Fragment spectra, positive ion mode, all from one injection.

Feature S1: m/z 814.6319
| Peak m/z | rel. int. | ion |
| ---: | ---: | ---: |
| 184.073 | 73 | C5H15NO4P+ |
| 185.077 | 19 |  |
| 186.078 | 17 |  |
| 187.082 | 3 |  |
| 629.540 | 4 |  |
| 755.502 | 7 |  |
| 758.568 | 100 | C42H81NO8P+ (loss of C4H8) |
Annotation: PC 38:2, C46H88NO8P, [M+H]+; phosphatidylcholine by its class-specific fragments. Retention 6.7 min.

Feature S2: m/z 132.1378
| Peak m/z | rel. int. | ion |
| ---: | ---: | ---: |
| 58.068 | 11 |  |
| 62.931 | 6 |  |
| 72.083 | 4 |  |
| 74.061 | 2 |  |
| 86.097 | 81 | C5H12N+ (loss of C2H6O) |
| 90.092 | 5 | C4H12NO+ (loss of C3H6) |
| 100.114 | 3 |  |
| 103.955 | 5 |  |
| 114.128 | 6 | C7H16N+ (loss of H2O) |
| 115.087 | 3 |  |
| 115.136 | 3 |  |
| 132.138 | 100 | C7H18NO+ (precursor) |
Annotation: C7H18NO+; most likely C7H17NO as [M+H]+. No structure assigned. Likely class: Organonitrogen compounds. (p = 0.91). Retention 17.8 min.

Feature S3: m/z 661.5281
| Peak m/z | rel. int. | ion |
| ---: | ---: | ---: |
| 184.073 | 44 | C5H15NO4P+ |
| 643.510 | 1 |  |
| 661.527 | 100 | C36H74N2O6P+ (precursor) |
Annotation: Fragments are those of a sphingomyelin. Mass fits SM 31:1;O2, C36H73N2O6P, as [M+H]+. Retention 4.7 min.

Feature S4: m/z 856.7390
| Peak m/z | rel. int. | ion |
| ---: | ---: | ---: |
| 261.219 | 1 |  |
| 299.255 | 1 |  |
| 337.274 | 2 | C21H37O3+ |
| 535.469 | 2 |  |
| 557.455 | 3 | C36H61O4+ |
| 559.471 | 16 | C36H63O4+ |
| 561.486 | 18 | C36H65O4+ |
| 563.502 | 4 | C36H67O4+ |
| 571.470 | 2 | C37H63O4+ |
| 573.486 | 1 | C37H65O4+ |
| 575.504 | 1 | C37H67O4+ |
| 583.473 | 2 | C38H63O4+ |
| 585.491 | 2 | C38H65O4+ |
| 597.487 | 11 | C39H65O4+ |
| 599.502 | 17 | C39H67O4+ |
| 601.519 | 4 | C39H69O4+ |
| 617.514 | 1 | C39H69O5+ |
| 821.705 | 2 | C54H93O5+ (loss of H2O + NH3) |
| 838.807 | 1 |  |
| 839.706 | 12 |  |
| 849.695 | 1 |  |
| 856.737 | 100 | C54H98NO6+ (precursor) |
Annotation: Composition C54H98NO6+; not identified further. Likely class: Glycerolipids. (p = 1.00). Retention 9.9 min.

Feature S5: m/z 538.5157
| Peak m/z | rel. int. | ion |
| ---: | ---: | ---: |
| 224.240 | 3 |  |
| 236.237 | 16 |  |
| 252.270 | 8 | C17H34N+ |
| 264.269 | 64 | C18H34N+ |
| 267.028 | 2 |  |
| 281.049 | 7 |  |
| 282.048 | 8 |  |
| 282.281 | 12 | C18H36NO+ |
| 283.050 | 12 |  |
| 328.962 | 7 |  |
| 417.041 | 3 |  |
| 490.496 | 2 | C33H64NO+ (loss of CH4O2) |
| 502.500 | 13 | C34H64NO+ (loss of 2 H2O) |
| 505.107 | 7 |  |
| 520.508 | 100 | C34H66NO2+ (loss of H2O) |
| 521.123 | 3 |  |
| 521.150 | 5 |  |
| 538.522 | 21 | C34H68NO3+ (precursor) |
Annotation: Tentative: Cer 18:1;O2/16:0 (C34H67NO3, [M+H]+). Double-bond positions are not determined. Compound class: ceramide. Retention 6.8 min.

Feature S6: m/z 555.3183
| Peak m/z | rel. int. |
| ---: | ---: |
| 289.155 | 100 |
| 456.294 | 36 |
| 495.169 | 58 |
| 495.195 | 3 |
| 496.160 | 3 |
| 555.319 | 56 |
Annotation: Composition C24H54NaO8P2+; not identified further. Likely class: Organic phosphoric acids and derivatives. (p = 0.94). Retention 1.2 min.

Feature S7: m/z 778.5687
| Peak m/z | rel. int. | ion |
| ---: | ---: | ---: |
| 184.073 | 10 | C5H15NO4P+ |
| 185.076 | 1 |  |
| 186.076 | 2 |  |
| 387.287 | 1 |  |
| 388.290 | 2 |  |
| 389.308 | 2 |  |
| 390.279 | 1 |  |
| 579.531 | 1 |  |
| 635.516 | 1 |  |
| 637.553 | 43 |  |
| 719.507 | 1 |  |
| 720.585 | 45 | C44H81O5P+• |
| 778.574 | 100 | C45H81NO7P+ (precursor) |
Annotation: Composition C45H81NO7P+; not identified further. Likely class: Glycerophospholipids. (p = 0.97). Retention 6.9 min.

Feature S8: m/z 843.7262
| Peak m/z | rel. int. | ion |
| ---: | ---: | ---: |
| 184.073 | 21 | C5H15NO4P+ |
| 783.580 | 1 |  |
| 825.725 | 2 | C49H98N2O5P+ (loss of H2O) |
| 841.033 | 1 |  |
| 843.731 | 100 | C49H100N2O6P+ (precursor) |
Annotation: Lipid SM 44:1;O2 (C49H99N2O6P, [M+H]+); chains and positions are not fixed. (p = 0.96). Retention 8.7 min.

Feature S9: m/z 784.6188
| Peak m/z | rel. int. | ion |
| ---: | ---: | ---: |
| 125.000 | 4 |  |
| 184.074 | 100 | C5H15NO4P+ |
| 185.077 | 36 |  |
| 186.078 | 14 |  |
| 782.071 | 4 |  |
Annotation: Level 4: C45H87NO7P+. Retention 6.2 min.

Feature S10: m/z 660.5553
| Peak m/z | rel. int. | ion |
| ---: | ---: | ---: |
| 105.072 | 2 |  |
| 137.132 | 2 |  |
| 147.114 | 2 |  |
| 157.097 | 2 |  |
| 189.163 | 2 |  |
| 203.178 | 7 |  |
| 213.160 | 2 |  |
| 247.241 | 3 |  |
| 259.245 | 2 |  |
| 269.224 | 11 |  |
| 287.235 | 20 | C18H32NaO+ |
| 339.290 | 100 |  |
| 361.273 | 13 |  |
| 625.521 | 91 |  |
| 643.525 | 74 | C39H72NaO5+ (loss of NH3) |
| 660.560 | 73 | C39H75NNaO5+ (precursor) |
Annotation: Composition C39H75NNaO5+; not identified further. Another ion of the same compound would help confirm this. (p = 0.97). Retention 7.6 min.

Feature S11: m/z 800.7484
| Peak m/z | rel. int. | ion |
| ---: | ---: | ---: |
| 264.269 | 18 | C18H34N+ |
| 502.500 | 19 | C34H64NO+ |
| 782.738 | 100 | C52H96NO3+ (loss of H2O) |
| 800.753 | 30 | C52H98NO4+ (precursor) |
Annotation: C52H98NO4+; most likely C52H97NO4 as [M+H]+. No structure assigned. (p = 0.91). Retention 9.4 min.
Structure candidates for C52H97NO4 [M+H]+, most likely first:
- CCCCCC=CCC=CCCCCCCCC(=O)OCC(NC(=O)CCCCCCCCCCCCCCC)C(O)C=CCCCCCCCCCCCCC (in silico) 18%
- not listed 82%

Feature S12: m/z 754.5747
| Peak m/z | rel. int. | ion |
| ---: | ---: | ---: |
| 135.115 | 1 |  |
| 163.149 | 1 |  |
| 294.320 | 1 |  |
| 307.303 | 2 |  |
| 332.295 | 1 |  |
| 335.257 | 1 | C21H35O3+ |
| 362.279 | 1 |  |
| 363.291 | 26 | C23H39O3+ |
| 369.354 | 1 |  |
| 392.295 | 11 |  |
| 420.311 | 1 |  |
| 486.291 | 2 |  |
| 613.548 | 13 |  |
| 695.540 | 1 |  |
| 736.594 | 1 |  |
| 752.151 | 2 |  |
| 754.573 | 100 | C43H81NO7P+ (precursor) |
Annotation: Composition C43H81NO7P+; not identified further. Likely class: Glycerophospholipids. (p = 1.00). Retention 7.5 min.

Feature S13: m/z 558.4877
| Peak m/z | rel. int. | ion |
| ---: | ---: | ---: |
| 147.107 | 2 |  |
| 161.134 | 3 |  |
| 273.270 | 3 |  |
| 369.352 | 100 | C27H45+ |
| 541.440 | 2 |  |
| 558.487 | 20 | C36H64NO3+ (precursor) |
Annotation: Composition C36H64NO3+; not identified further. Likely class: Steroids and steroid derivatives. (p = 0.94). Retention 7.9 min.

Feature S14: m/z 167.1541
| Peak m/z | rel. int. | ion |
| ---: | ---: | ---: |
| 59.065 | 2 |  |
| 68.050 | 4 | C4H6N+ (loss of C6H13N) |
| 82.065 | 5 | C5H8N+ (loss of C5H11N) |
| 83.066 | 4 |  |
| 84.082 | 8 | C5H10N+ (loss of C5H9N) |
| 84.999 | 7 |  |
| 93.059 | 3 |  |
| 93.069 | 2 |  |
| 95.047 | 2 |  |
| 107.064 | 2 |  |
| 108.051 | 3 |  |
| 108.082 | 64 | C7H10N+ (loss of C3H9N) |
| 109.070 | 2 |  |
| 121.100 | 7 |  |
| 125.074 | 23 |  |
| 125.107 | 47 | C7H13N2+ (loss of C3H6) |
| 126.030 | 3 |  |
| 135.034 | 2 |  |
| 138.128 | 2 |  |
| 149.079 | 3 |  |
| 150.129 | 9 |  |
| 167.154 | 100 | C10H19N2+ (precursor) |
Annotation: Composition C10H19N2+; not identified further. (p = 0.91). Retention 18.5 min.

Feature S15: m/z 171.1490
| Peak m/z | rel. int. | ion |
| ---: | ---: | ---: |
| 58.067 | 5 |  |
| 70.066 | 4 | C4H8N+ |
| 72.046 | 6 |  |
| 129.102 | 24 | C6H13N2O+ (loss of C3H6) |
| 171.148 | 100 | C9H19N2O+ (precursor) |
Annotation: C9H19N2O+; most likely C9H18N2O as [M+H]+. No structure assigned. (p = 0.94). Retention 3.5 min.
Structure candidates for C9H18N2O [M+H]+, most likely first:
- 7-propan-2-yl-3-oxa-7,9-diazabicyclo[3.3.1]nonane, CC(C)N1CC2COCC(C1)N2 11%
- not listed 89%

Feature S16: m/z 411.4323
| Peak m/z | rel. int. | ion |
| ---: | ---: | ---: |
| 59.063 | 2 |  |
| 83.088 | 3 |  |
| 88.113 | 8 | C5H14N+ |
| 100.113 | 34 | C6H14N+ |
| 151.030 | 2 |  |
| 310.177 | 4 |  |
| 312.197 | 2 |  |
| 312.326 | 100 | C20H42NO+ (loss of C6H13N) |
| 324.327 | 12 | C21H42NO+ (loss of C5H13N) |
| 351.246 | 2 |  |
| 394.294 | 4 |  |
| 411.430 | 28 | C26H55N2O+ (precursor) |
Annotation: Composition C26H55N2O+; not identified further. (p = 0.94). Retention 4.4 min.

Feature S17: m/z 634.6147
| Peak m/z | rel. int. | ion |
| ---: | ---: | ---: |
| 236.240 | 2 |  |
| 250.253 | 5 | C17H32N+ |
| 262.253 | 45 | C18H32N+ |
| 264.266 | 5 |  |
| 280.261 | 7 |  |
| 354.376 | 4 |  |
| 586.590 | 3 |  |
| 598.589 | 9 | C41H76NO+ (loss of 2 H2O) |
| 616.604 | 100 | C41H78NO2+ (loss of H2O) |
| 634.613 | 51 | C41H80NO3+ (precursor) |
Annotation: Composition C41H80NO3+; not identified further. (p = 1.00). Retention 8.3 min.

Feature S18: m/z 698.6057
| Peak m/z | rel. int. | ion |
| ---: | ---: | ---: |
| 147.117 | 3 |  |
| 161.133 | 4 | C12H17+ |
| 233.227 | 2 |  |
| 243.211 | 3 |  |
| 293.212 | 2 |  |
| 294.217 | 3 |  |
| 295.226 | 2 |  |
| 312.226 | 2 |  |
| 367.335 | 2 |  |
| 369.353 | 100 | C27H45+ |
| 370.357 | 19 |  |
| 371.361 | 17 |  |
| 581.488 | 3 |  |
| 645.562 | 4 | C45H73O2+ (loss of 2 H2O + NH3) |
| 663.574 | 8 | C45H75O3+ (loss of H2O + NH3) |
| 681.578 | 6 |  |
| 698.606 | 63 | C45H80NO4+ (precursor) |
Annotation: C45H80NO4+; most likely C45H76O4 as [M+NH4]+. No structure assigned. Likely class: Steroids and steroid derivatives. (p = 0.93). Retention 8.7 min.

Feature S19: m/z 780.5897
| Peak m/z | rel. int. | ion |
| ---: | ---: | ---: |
| 184.072 | 1 |  |
| 203.179 | 1 |  |
| 269.223 | 1 |  |
| 322.347 | 1 | C22H44N+ |
| 335.339 | 1 |  |
| 361.275 | 22 | C23H37O3+ |
| 389.306 | 2 | C25H41O3+ |
| 420.325 | 15 |  |
| 476.343 | 1 |  |
| 484.276 | 1 |  |
| 494.355 | 1 |  |
| 575.517 | 1 |  |
| 597.480 | 1 |  |
| 597.498 | 1 |  |
| 639.574 | 9 | C43H75O3+ |
| 721.480 | 2 |  |
| 745.613 | 1 |  |
| 762.571 | 1 |  |
| 780.588 | 100 | C45H83NO7P+ (precursor) |
Annotation: C45H83NO7P+; most likely C45H82NO7P as [M+H]+. No structure assigned. Likely class: Glycerophospholipids. (p = 1.00). Retention 7.8 min.

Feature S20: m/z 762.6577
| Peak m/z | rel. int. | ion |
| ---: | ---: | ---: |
| 100.112 | 4 | C6H14N+ |
| 184.073 | 24 | C9H12O4+• |
| 185.076 | 2 |  |
| 463.379 | 6 | C29H51O4+ |
| 465.394 | 14 | C29H53O4+ |
| 467.406 | 5 |  |
| 489.393 | 8 | C31H53O4+ |
| 491.409 | 7 | C31H55O4+ |
| 517.434 | 4 |  |
| 519.445 | 4 | C33H59O4+ |
| 545.461 | 2 | C35H61O4+ |
| 547.469 | 9 |  |
| 573.482 | 4 |  |
| 573.503 | 4 |  |
| 575.504 | 12 | C37H67O4+ |
| 601.526 | 5 |  |
| 663.451 | 5 |  |
| 680.609 | 3 | C46H80O3+• |
| 680.635 | 2 | C46H82NO2+ (loss of CH6O4) |
| 727.628 | 2 | C47H83O5+ (loss of H2O + NH3) |
| 745.651 | 3 |  |
| 762.661 | 100 | C47H88NO6+ (precursor) |
Annotation: The ion is best explained as C47H88NO6+. Retention 9.3 min.

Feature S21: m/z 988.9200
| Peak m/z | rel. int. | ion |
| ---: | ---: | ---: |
| 575.504 | 5 | C37H67O4+ |
| 577.519 | 2 | C37H69O4+ |
| 603.536 | 19 | C39H71O4+ |
| 631.571 | 1 |  |
| 659.599 | 1 |  |
| 687.630 | 9 | C45H83O4+ |
| 689.643 | 27 | C45H85O4+ |
| 691.660 | 11 | C45H87O4+ |
| 715.660 | 6 | C47H87O4+ |
| 717.676 | 1 | C47H89O4+ |
| 971.901 | 1 |  |
| 988.928 | 100 | C63H122NO6+ (precursor) |
Annotation: Best ion formula, uncertain: C63H122NO6+. Retention 11.5 min.

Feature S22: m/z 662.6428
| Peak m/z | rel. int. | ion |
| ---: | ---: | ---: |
| 262.251 | 2 |  |
| 264.268 | 33 | C18H34N+ |
| 278.282 | 14 |  |
| 282.279 | 5 | C18H36NO+ |
| 296.301 | 2 |  |
| 614.618 | 3 |  |
| 626.625 | 10 | C43H80NO+ (loss of 2 H2O) |
| 644.634 | 100 | C43H82NO2+ (loss of H2O) |
| 662.643 | 33 | C43H84NO3+ (precursor) |
Annotation: [M+H]+ of Cer 18:1;O2/25:1, C43H83NO3 (rule-based lipid annotation). Retention 8.6 min.

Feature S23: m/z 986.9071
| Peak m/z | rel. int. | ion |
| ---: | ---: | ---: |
| 549.487 | 1 | C35H65O4+ |
| 573.494 | 1 |  |
| 575.500 | 4 |  |
| 576.500 | 1 |  |
| 577.519 | 3 | C37H69O4+ |
| 601.518 | 5 | C39H69O4+ |
| 603.530 | 5 |  |
| 604.537 | 1 |  |
| 605.552 | 1 | C39H73O4+ |
| 663.635 | 1 |  |
| 685.617 | 2 | C45H81O4+ |
| 686.617 | 1 |  |
| 687.626 | 15 | C45H83O4+ |
| 688.634 | 1 |  |
| 689.644 | 10 | C45H85O4+ |
| 691.664 | 1 | C45H87O4+ |
| 712.630 | 1 |  |
| 713.638 | 6 | C46H83NO4+• |
| 715.641 | 1 |  |
| 715.675 | 1 |  |
| 969.867 | 1 |  |
| 986.908 | 100 | C63H120NO6+ (precursor) |
Annotation: Composition C63H120NO6+; not identified further. Likely class: Glycerolipids. (p = 1.00). Retention 11.3 min.

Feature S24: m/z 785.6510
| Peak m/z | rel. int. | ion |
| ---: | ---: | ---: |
| 125.001 | 1 |  |
| 184.073 | 55 | C5H15NO4P+ |
| 185.076 | 1 |  |
| 602.524 | 2 |  |
| 641.511 | 1 |  |
| 644.581 | 2 |  |
| 726.502 | 2 |  |
| 726.533 | 2 |  |
| 767.640 | 1 |  |
| 783.153 | 3 |  |
| 785.650 | 100 | C45H90N2O6P+ (precursor) |
Annotation: Fragments are those of a sphingomyelin. Mass fits SM 40:2;O2, C45H89N2O6P, as [M+H]+. Retention 7.6 min.

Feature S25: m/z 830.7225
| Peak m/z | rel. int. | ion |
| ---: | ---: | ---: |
| 261.220 | 2 |  |
| 299.255 | 1 |  |
| 311.257 | 1 | C19H35O3+ |
| 531.433 | 2 | C33H57NO4+• |
| 533.457 | 11 | C34H61O4+ |
| 535.473 | 15 | C34H63O4+ |
| 545.461 | 4 | C35H61O4+ |
| 548.547 | 2 |  |
| 550.551 | 2 | C40H70+• |
| 557.455 | 2 | C36H61O4+ |
| 559.473 | 10 | C36H63O4+ |
| 561.489 | 5 | C36H65O4+ |
| 571.474 | 9 | C37H63O4+ |
| 573.490 | 13 | C37H65O4+ |
| 575.507 | 2 | C37H67O4+ |
| 585.495 | 3 |  |
| 587.502 | 2 | C38H67O4+ |
| 599.503 | 2 | C39H67O4+ |
| 601.524 | 2 | C39H69O4+ |
| 795.686 | 2 | C52H91O5+ (loss of H2O + NH3) |
| 813.695 | 8 | C52H93O6+ (loss of NH3) |
| 830.722 | 100 | C52H96NO6+ (precursor) |
Annotation: Composition C52H96NO6+; not identified further. Likely class: Glycerolipids. (p = 0.99). Retention 9.8 min.

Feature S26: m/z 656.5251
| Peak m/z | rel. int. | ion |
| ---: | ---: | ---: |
| 123.117 | 3 |  |
| 133.100 | 3 |  |
| 175.154 | 4 |  |
| 185.127 | 3 |  |
| 201.162 | 4 |  |
| 211.137 | 5 |  |
| 281.011 | 3 |  |
| 285.215 | 14 |  |
| 285.228 | 3 |  |
| 309.049 | 6 |  |
| 335.258 | 18 | C21H35O3+ |
| 337.071 | 3 |  |
| 337.274 | 89 | C21H37O3+ |
| 359.257 | 19 | C23H35O3+ |
| 361.278 | 6 |  |
| 591.368 | 7 |  |
| 591.391 | 7 |  |
| 621.427 | 3 |  |
| 621.484 | 19 |  |
| 639.451 | 5 |  |
| 639.503 | 30 | C41H67O5+ (loss of NH3) |
| 656.524 | 100 | C41H70NO5+ (precursor) |
Annotation: [M+NH4]+ of DG 18:2_20:5, C41H66O5 (rule-based lipid annotation). Double-bond positions are not determined. Retention 6.8 min.

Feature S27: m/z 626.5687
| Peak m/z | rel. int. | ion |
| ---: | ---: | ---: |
| 313.271 | 4 |  |
| 313.280 | 2 |  |
| 327.293 | 45 | C23H37N+• |
| 339.290 | 34 | C21H39O3+ |
| 353.315 | 5 |  |
| 591.539 | 100 | C38H71O4+ (loss of H2O + NH3) |
| 609.552 | 10 |  |
| 626.570 | 43 | C38H76NO5+ (precursor) |
Annotation: Composition C38H76NO5+; not identified further. (p = 1.00). Retention 8.1 min.

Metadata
Organism or sample type: Homo sapiens
Treatment: rest
Clinical group: scleroderma with PAH
Material: plasma
Method: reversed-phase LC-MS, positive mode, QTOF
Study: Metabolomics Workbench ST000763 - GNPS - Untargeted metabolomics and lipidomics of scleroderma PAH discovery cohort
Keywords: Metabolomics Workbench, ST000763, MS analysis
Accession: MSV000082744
